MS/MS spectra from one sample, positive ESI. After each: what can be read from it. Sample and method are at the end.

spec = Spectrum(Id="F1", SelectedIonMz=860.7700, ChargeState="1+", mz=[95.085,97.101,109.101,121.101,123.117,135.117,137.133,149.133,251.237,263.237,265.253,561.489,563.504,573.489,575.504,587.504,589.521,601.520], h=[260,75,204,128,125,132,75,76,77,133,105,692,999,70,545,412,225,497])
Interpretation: [M+NH4]+ of TG 51:3, C54H98O6 (rule-based lipid annotation). RT = 1649 s

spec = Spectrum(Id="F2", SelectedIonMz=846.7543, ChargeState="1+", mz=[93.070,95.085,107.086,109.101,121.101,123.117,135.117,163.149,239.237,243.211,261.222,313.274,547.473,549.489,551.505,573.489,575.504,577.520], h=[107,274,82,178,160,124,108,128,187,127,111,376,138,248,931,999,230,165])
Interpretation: Main product ions: 573.489 C37H65O4+, 551.505 C35H67O4+, 313.274 C19H37O3+. [M+NH4]+ of TG 50:3, C53H96O6 (rule-based lipid annotation). RT = 1651 s

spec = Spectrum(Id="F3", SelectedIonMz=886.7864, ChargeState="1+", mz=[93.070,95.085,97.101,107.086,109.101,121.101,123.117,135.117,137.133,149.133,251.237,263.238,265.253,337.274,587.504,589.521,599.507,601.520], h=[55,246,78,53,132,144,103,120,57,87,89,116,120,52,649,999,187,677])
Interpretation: [M+NH4]+ of TG 53:4, C56H100O6 (rule-based lipid annotation). RT = 1651 s

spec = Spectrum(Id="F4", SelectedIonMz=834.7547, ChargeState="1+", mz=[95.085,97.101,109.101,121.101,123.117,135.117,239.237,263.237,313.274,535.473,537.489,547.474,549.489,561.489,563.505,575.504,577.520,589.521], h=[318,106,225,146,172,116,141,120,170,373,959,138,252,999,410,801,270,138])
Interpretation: Fragment formulas: 575.504 C37H67O4+, 563.505 C36H67O4+, 561.489 C36H65O4+, 537.489 C34H65O4+, 535.473 C34H63O4+, 95.085 C7H11+. Level 3: TG 49:2 | C52H96O6 | [M+NH4]+. RT = 1655 s

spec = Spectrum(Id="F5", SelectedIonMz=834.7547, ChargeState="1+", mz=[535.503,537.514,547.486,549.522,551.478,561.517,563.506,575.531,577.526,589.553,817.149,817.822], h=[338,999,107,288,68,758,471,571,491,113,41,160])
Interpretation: Assigned ions: 589.553 C39H73O3+, 563.506 C36H67O4+. Composition C52H100NO6+; not identified further. (p = 0.92). RT = 1655 s

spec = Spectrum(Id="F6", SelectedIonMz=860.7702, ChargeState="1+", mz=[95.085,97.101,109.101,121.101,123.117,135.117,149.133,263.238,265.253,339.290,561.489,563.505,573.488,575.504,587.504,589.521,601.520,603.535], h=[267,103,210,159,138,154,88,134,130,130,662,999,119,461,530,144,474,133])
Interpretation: Lipid: TG 51:3 (C54H98O6, [M+NH4]+). RT = 1657 s

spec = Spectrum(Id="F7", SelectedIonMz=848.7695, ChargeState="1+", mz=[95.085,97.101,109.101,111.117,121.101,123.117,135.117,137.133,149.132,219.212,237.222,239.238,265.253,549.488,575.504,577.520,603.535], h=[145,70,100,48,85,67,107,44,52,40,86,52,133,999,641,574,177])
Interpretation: Level 3: TG 50:2 | C53H98O6 | [M+NH4]+. Sum composition; the individual chains are not resolved. RT = 1659 s

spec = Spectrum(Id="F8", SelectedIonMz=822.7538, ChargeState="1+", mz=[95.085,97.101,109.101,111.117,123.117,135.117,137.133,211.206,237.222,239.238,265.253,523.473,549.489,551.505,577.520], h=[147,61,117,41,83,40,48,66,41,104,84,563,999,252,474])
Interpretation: Main product ions: 577.520 C37H69O4+, 549.489 C35H65O4+, 523.473 C33H63O4+. [M+NH4]+ of TG 48:1, C51H96O6 (rule-based lipid annotation). RT = 1659 s

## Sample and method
Instrument: LTQ Velos ETD
This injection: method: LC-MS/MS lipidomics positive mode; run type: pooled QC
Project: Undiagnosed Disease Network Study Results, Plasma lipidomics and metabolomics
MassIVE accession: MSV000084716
